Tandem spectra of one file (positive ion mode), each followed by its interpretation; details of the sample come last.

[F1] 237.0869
74.024  8 <C2H4NO2+>
128.049  6 <C9H6N+>
146.060  100 <C9H8NO+>
237.087  4 <C11H13N2O4+ (precursor)>
Annotation: Ion formula C11H13N2O4+; adduct and structure open. Estimated probability 0.99. Collision energy 27.5.
Possible structures for C11H12N2O4 [M+H]+ (probability): 3-(3-hydroxy-2-oxo-2,3-dihydro-1H-indol-3-yl)-alanine, NC(CC1(O)C(=O)Nc2ccccc21)C(=O)O, p=34%; O=C(O)C(Cc1c[nH]c2ccc(O)cc12)NO, p=6%; Formylkynurenine, NC(CC(=O)c1ccccc1NC=O)C(=O)O, p=4%; something else, p=56%

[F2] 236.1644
55.055  11 <C4H7+>
57.034  21 <C3H5O+>
94.065  12 <C6H8N+>
108.081  13 <C7H10N+>
120.081  14 <C8H10N+>
124.075  12 <C7H10NO+>
138.091  31 <C8H12NO+>
150.091  11 <C9H12NO+>
164.107  18 <C10H14NO+>
166.122  35 <C10H16NO+>
180.138  21 <C11H18NO+>
182.117  19 <C10H16NO2+>
194.117  41 <C11H16NO2+>
236.164  100 <C14H22NO2+ (precursor)>
Annotation: Ion formula C14H22NO2+; adduct and structure open. Estimated probability 0.96. Collision energy 27.5.

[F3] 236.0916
120.081  13 <C8H10N+>
130.065  100 <C9H8N+>
132.044  19 <C8H6NO+>
148.076  28 <C9H10NO+>
158.060  33 <C10H8NO+>
176.070  57 <C10H10NO2+>
236.092  6 <C12H14NO4+ (precursor)>
Annotation: Ion C12H14NO4+, likely [M+H]+ of C12H13NO4; structure open. Estimated probability 0.92. Collision energy 27.5.

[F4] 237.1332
57.034  9 <C3H5O+>
61.029  13 <C2H5O2+>
69.034  23 <C4H5O+>
73.029  5 <C3H5O2+>
81.034  9 <C5H5O+>
85.029  100 <C4H5O2+>
97.029  20 <C5H5O2+>
98.976  9
109.029  6 <C6H5O2+>
116.986  7
127.039  16 <C6H7O3+>
134.996  5
145.049  15
146.060  5
Annotation: Ion C10H21O6+, likely [M+H]+ of C10H20O6; structure open. Estimated probability 0.98. Collision energy 27.5.
Possible structures for C10H20O6 [M+H]+ (probability): Butyl-a-glucopyranoside, CCCCOC1OC(CO)C(O)C(O)C1O, p=24%; 2-butoxy-5-[(1R)-1,2-dihydroxyethyl]oxolane-3,4-diol, CCCCOC1OC(C(O)CO)C(O)C1O, p=4%; something else, p=72%

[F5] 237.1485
67.055  12 <C5H7+>
81.070  24 <C6H9+>
85.029  12 <C4H5O2+>
93.070  22 <C7H9+>
107.086  21 <C8H11+>
109.065  26 <C7H9O+>
119.085  13 <C9H11+>
121.065  21 <C8H9O+>
135.081  18 <C9H11O+>
137.060  13 <C8H9O2+>
159.117  37 <C12H15+>
163.075  15 <C10H11O2+>
181.085  21 <C10H13O3+>
237.148  100 <C14H21O3+ (precursor)>
Annotation: Ion C14H21O3+, likely [M+H]+ of C14H20O3; structure open. Estimated probability 0.86. Collision energy 27.5.

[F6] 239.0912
55.055  56 <C4H7+>
65.039  3
73.065  28 <C4H9O+>
91.076  13 <C4H11O2+>
121.028  12 <C7H5O2+>
149.023  100 <C8H5O3+>
239.089  5 <C12H15O5+ (precursor)>
Annotation: Ion C12H15O5+, likely [M+H]+ of C12H14O5; structure open. Likely class: Benzene and substituted derivatives. Estimated probability 0.99. Collision energy 27.5.
Possible structures for C12H14O5 [M+H]+ (probability): 2-(4-hydroxybutoxycarbonyl)benzoic acid, O=C(O)c1ccccc1C(=O)OCCCCO, p=12%; 2-(3-hydroxybutoxycarbonyl)benzoic acid, CC(O)CCOC(=O)c1ccccc1C(=O)O, p=7%; something else, p=81%

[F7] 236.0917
120.081  12 <C8H10N+>
130.065  100 <C9H8N+>
132.044  28 <C8H6NO+>
148.076  26 <C9H10NO+>
158.060  44 <C10H8NO+>
176.070  49 <C10H10NO2+>
218.081  11 <C12H12NO3+>
236.091  4 <C12H14NO4+ (precursor)>
Annotation: Ion C12H14NO4+, likely [M+H]+ of C12H13NO4; structure open. Estimated probability 0.92. Collision energy 27.5.

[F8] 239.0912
55.055  56 <C4H7+>
65.039  3
73.065  28 <C4H9O+>
91.076  13 <C4H11O2+>
121.028  12 <C7H5O2+>
149.023  100 <C8H5O3+>
239.089  5 <C12H15O5+ (precursor)>
Annotation: Ion C12H15O5+, likely [M+H]+ of C12H14O5; structure open. Likely class: Benzene and substituted derivatives. Estimated probability 0.99. Collision energy 27.5.
Possible structures for C12H14O5 [M+H]+ (probability): 2-(4-hydroxybutoxycarbonyl)benzoic acid, O=C(O)c1ccccc1C(=O)OCCCCO, p=12%; 2-(3-hydroxybutoxycarbonyl)benzoic acid, CC(O)CCOC(=O)c1ccccc1C(=O)O, p=7%; something else, p=81%

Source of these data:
Study organism: Alsophila spinulosa
Instrument: Q Exactive
Data set: Reference metabolome of Alsophila spinulosa, several tissues, redundant spectra removed
